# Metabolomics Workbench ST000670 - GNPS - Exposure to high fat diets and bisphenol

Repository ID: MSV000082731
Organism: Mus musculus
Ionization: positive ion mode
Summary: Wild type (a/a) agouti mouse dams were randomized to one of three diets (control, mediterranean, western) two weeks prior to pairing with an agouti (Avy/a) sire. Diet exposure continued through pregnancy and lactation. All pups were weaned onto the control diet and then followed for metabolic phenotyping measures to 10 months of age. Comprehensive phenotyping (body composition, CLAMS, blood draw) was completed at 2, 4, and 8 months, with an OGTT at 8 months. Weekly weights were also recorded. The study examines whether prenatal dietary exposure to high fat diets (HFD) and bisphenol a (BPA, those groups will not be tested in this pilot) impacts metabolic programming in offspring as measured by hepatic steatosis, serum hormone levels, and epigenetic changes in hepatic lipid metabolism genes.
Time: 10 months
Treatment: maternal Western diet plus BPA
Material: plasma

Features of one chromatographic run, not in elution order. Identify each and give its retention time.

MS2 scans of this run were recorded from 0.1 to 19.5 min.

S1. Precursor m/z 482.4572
89.0556: 2 / 133.0868: 4 / 150.0263: 2 / 165.0892: 4 / 252.2691: 2 / 264.2677: 94 [C18H34N+] / 282.2784: 16 [C18H36NO+] / 283.1840: 3 / 283.2007: 3 / 431.2991: 5 / 431.3491: 13 / 431.3799: 61 / 434.4381: 5 [C29H56NO+ (CH4O2 lost)] / 446.4313: 22 / 449.3439: 88 / 449.3774: 21 / 449.4404: 1 / 464.4444: 100 [C30H58NO2+ (H2O lost)] / 464.4722: 17 / 465.3867: 4 / 482.4555: 25 [C30H60NO3+ precursor]
S2. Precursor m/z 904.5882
341.3057: 5 [C21H41O3+] / 627.5335: 100 [C41H71O4+] / 887.5641: 16 [C47H84O13P+ (NH3 lost)] / 904.5907: 14 [C47H87NO13P+ precursor]
S3. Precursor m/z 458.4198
156.1384: 3 [C9H18NO+] / 174.1492: 10 [C9H20NO2+] / 325.3109: 13 [C21H41O2+ (C6H15NO2 lost)] / 383.3321: 2 / 417.1590: 2 / 440.4105: 1 [C27H54NO3+ (H2O lost)] / 458.4207: 100 [C27H56NO4+ precursor]
S4. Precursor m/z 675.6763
135.1168: 1 / 149.1325: 1 / 226.2160: 1 / 240.2319: 1 / 254.2472: 1 / 268.2632: 1 / 282.2788: 1 / 303.3052: 9 [C22H39+] / 321.3160: 21 [C22H41O+] / 337.2659: 2 / 338.3419: 100 [C22H44NO+] / 675.6746: 33 [C44H87N2O2+ precursor]
S5. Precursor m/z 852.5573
184.0726: 9 / 575.5022: 100 [C37H67O4+] / 705.5527: 31 [C39H77O10+ (C4H6NO3P lost)] / 834.5945: 3 / 835.5322: 14 [C43H80O13P+ (NH3 lost)] / 852.5556: 39 [C43H83NO13P+ precursor]
S6. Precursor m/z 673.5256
125.0018: 1 / 184.0732: 55 [C5H15NO4P+] / 252.2654: 1 / 334.2423: 31 / 336.3210: 1 / 338.2550: 2 / 338.3441: 2 / 352.2538: 46 / 360.3143: 1 / 435.3428: 2 / 435.3782: 2 / 435.4002: 1 / 558.4550: 18 / 574.6534: 1 / 576.4667: 100 / 593.3835: 1 / 593.4031: 1 / 593.4234: 1 / 593.4911: 1 / 655.5129: 1 / 671.3571: 1 / 673.5269: 97 [C37H74N2O6P+ precursor]
S7. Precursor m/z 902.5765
339.2899: 5 [C21H39O3+] / 625.5190: 100 / 663.4904: 3 / 787.4866: 4 / 824.5842: 1 / 838.4763: 3 / 842.5875: 8 / 846.5689: 29 [C45H83O12P+•] / 885.5446: 18 [C47H82O13P+ (NH3 lost)] / 902.5740: 20 [C47H85NO13P+ precursor]
S8. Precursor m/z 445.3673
69.0709: 1 [C5H9+] / 83.0864: 1 [C6H11+] / 95.0857: 1 [C7H11+] / 121.1022: 1 [C9H13+] / 123.1168: 1 [C9H15+] / 135.1168: 2 [C10H15+] / 139.0750: 13 [C8H11O2+] / 149.1320: 2 [C11H17+] / 151.0761: 2 [C9H11O2+] / 163.1479: 3 [C12H19+] / 165.0548: 2 [C9H9O3+] / 165.0912: 3 [C10H13O2+] / 193.0861: 3 [C11H13O3+] / 203.1074: 1 [C13H15O2+] / 217.1217: 1 [C14H17O2+] / 221.1160: 1 [C13H17O3+] / 231.1392: 2 [C15H19O2+] / 289.2886: 9 [C21H37+ (C8H12O3 lost)] / 307.2996: 13 [C21H39O+ (C8H10O2 lost)] / 417.3721: 7 [C28H49O2+ (CO lost)] / 427.3565: 8 [C29H47O2+ (H2O lost)] / 445.3671: 100 [C29H49O3+ precursor]
S9. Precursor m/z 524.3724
104.1068: 4 [C5H14NO+] / 177.0897: 6 / 184.0723: 21 [C5H15NO4P+] / 219.1435: 2 / 258.1086: 2 [C8H21NO6P+] / 341.3116: 5 / 373.3168: 2 / 383.3739: 3 / 391.2847: 3 [C24H39O4+ (C2H16NO3P lost)] / 429.3709: 18 / 433.3962: 2 / 449.3286: 5 / 453.3647: 5 / 461.3942: 36 / 461.4389: 1 / 483.3723: 4 / 501.3303: 2 / 501.3506: 2 / 501.3901: 45 / 506.3579: 9 [C26H53NO6P+ (H2O lost)] / 507.5019: 3 / 524.3694: 100 [C26H55NO7P+ precursor]
S10. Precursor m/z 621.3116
159.0808: 2 / 193.0411: 1 / 205.0410: 1 / 213.1638: 2 / 215.1432: 5 [C15H19O+] / 223.0522: 13 [C11H12O3P+] / 241.0627: 2 / 241.1950: 2 / 243.1745: 2 / 271.2059: 11 [C19H27O+] / 279.1151: 15 / 297.1252: 2 / 321.0283: 1 / 335.1778: 16 / 377.0921: 1 / 397.0603: 5 [C17H19O7P2+] / 433.1538: 6 [C19H31O7P2+ (C14H20 lost)] / 453.1221: 23 [C21H27O7P2+ (C12H24 lost)] / 509.1831: 65 [C25H35O7P2+ (C8H16 lost)] / 565.2458: 43 [C29H43O7P2+ (C4H8 lost)] / 619.3217: 2 / 621.3072: 100 [C33H51O7P2+ precursor]
S11. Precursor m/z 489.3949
131.0847: 6 [C10H11+] / 137.0962: 5 [C9H13O+] / 149.0956: 5 [C10H13O+] / 165.0903: 6 [C10H13O2+] / 177.0907: 21 [C11H13O2+] / 191.1420: 5 [C13H19O+] / 205.1216: 2 / 219.1388: 2 / 233.1536: 4 [C15H21O2+] / 289.2148: 2 / 303.2325: 2 / 317.2477: 2 / 317.2827: 2 / 331.2620: 2 / 345.2775: 2 / 359.2929: 3 / 373.3104: 3 / 383.3688: 3 / 401.3767: 4 [C28H49O+ (C3H4O3 lost)] / 411.3610: 3 / 429.3722: 83 [C29H49O2+ (C2H4O2 lost)] / 489.3927: 100 [C31H53O4+ precursor]

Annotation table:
S1 (482.4572): Head-group and chain ions give ceramide: Cer 18:1;O2/12:0, C30H59NO3, [M+H]+. Eluted at 5.6 min.
S2 (904.5882): Likely formula C47H83O13P ([M+NH4]+, ion C47H87NO13P+). Likely class: Glycerophospholipids. Eluted at 5.9 min.
S3 (458.4198): Likely formula C27H55NO4 ([M+H]+, ion C27H56NO4+). Likely class: Fatty Acyls. Eluted at 5.2 min.
Chance of each structure for C27H55NO4 [M+H]+: CCCCCCCCCCCCCCCCCC(=O)OC(C)CN(CC(C)O)CC(C)O (in silico), p=10%; other, p=90%
S4 (675.6763): Composition C44H87N2O2+; not identified further. Eluted at 4.5 min.
S5 (852.5573): Level 3: PI 34:2 | C43H79O13P | [M+NH4]+. Only the total of carbons and double bonds is known. Eluted at 5.3 min.
S6 (673.5256): Lipid: SM 32:2;O2 (C37H73N2O6P, [M+H]+). Eluted at 4.6 min.
S7 (902.5765): [M+NH4]+ of PI 38:5, C47H81O13P (rule-based lipid annotation). Sum composition; the individual chains are not resolved. Eluted at 5.4 min.
S8 (445.3673): Composition C29H49O3+; not identified further. Eluted at 5.1 min.
S9 (524.3724): Lipid: LPC 18:0 (C26H54NO7P, [M+H]+). Branching and the place of the chain on the backbone are not determined. Eluted at 5.2 min.
S10 (621.3116): Likely formula C33H50O7P2 ([M+H]+, ion C33H51O7P2+). Eluted at 4.7 min.
Chance of each structure for C33H50O7P2 [M+H]+: CC(C)(C)c1ccc(OP2OCC3(CO2)COP(=O)(Oc2ccc(C(C)(C)C)cc2C(C)(C)C)OC3)c(C(C)(C)C)c1, p=30%; CC(C)(C)c1ccc(OP2(=O)OCC3(CO2)COP(=O)(c2ccc(C(C)(C)C)cc2C(C)(C)C)OC3)c(C(C)(C)C)c1 (in silico), p=4%; other, p=66%
S11 (489.3949): Composition C31H53O4+; not identified further. Eluted at 5.7 min.
